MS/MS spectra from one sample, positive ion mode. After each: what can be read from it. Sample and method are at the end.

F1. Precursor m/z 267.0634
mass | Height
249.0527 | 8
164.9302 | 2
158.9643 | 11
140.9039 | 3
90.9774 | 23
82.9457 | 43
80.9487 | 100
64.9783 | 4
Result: No annotation. It comes off at 0.7 min.

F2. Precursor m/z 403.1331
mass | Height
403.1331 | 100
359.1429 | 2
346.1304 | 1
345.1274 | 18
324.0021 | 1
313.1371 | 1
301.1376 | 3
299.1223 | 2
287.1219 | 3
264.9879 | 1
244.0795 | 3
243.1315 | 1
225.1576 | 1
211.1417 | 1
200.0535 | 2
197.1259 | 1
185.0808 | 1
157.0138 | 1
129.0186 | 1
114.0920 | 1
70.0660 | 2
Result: EGTA, C14H24N2O10, [M+Na]+, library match (level 2). SMILES O=C(O)CN(CCOCCOCCN(CC(=O)O)CC(=O)O)CC(=O)O. (Organic acids and derivatives / Carboxylic acids and derivatives). It comes off at 0.7 min.
Peaks:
  403.1331 = precursor
  301.1376 = C11H22N2NaO6+
  299.1223 = C11H20N2NaO6+
  287.1219 = C10H20N2NaO6+
  244.0795 = C8H15NNaO6+
  225.1576 = C10H22N2NaO2+
  200.0535 = C6H11NNaO5+
  114.0920 = C6H12NO+
  70.0660 = C4H8N+

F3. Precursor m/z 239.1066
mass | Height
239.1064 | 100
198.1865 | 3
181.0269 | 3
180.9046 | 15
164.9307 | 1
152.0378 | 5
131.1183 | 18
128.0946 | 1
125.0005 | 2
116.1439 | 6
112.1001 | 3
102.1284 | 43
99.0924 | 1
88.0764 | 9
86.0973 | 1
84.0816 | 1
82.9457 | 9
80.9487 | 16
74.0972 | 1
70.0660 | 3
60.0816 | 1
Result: 4-(2-Hydroxyethyl)-1-piperazineethanesulfonic acid, O=S(=O)(O)CCN1CCN(CCO)CC1; C8H18N2O4S, [M+H]+. No standard was run. Class: Diazinanes. It comes off at 0.7 min.
Candidates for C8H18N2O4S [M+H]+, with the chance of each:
  4-(2-Hydroxyethyl)-1-piperazineethanesulfonic acid, O=S(=O)(O)CCN1CCN(CCO)CC1: 0.96
  other: 0.04
Peaks:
  239.1064 = precursor
  152.0378 = C4H10NO3S+ (loss of C4H9NO)
  131.1183 = C6H15N2O+ from *N1CCN(CCO)CC1
  116.1439 = C7H18N+
  102.1284 = C6H16N+
  88.0764 = C4H10NO+
  70.0660 = C4H8N+

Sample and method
Sample origin: Homo sapiens
Preparation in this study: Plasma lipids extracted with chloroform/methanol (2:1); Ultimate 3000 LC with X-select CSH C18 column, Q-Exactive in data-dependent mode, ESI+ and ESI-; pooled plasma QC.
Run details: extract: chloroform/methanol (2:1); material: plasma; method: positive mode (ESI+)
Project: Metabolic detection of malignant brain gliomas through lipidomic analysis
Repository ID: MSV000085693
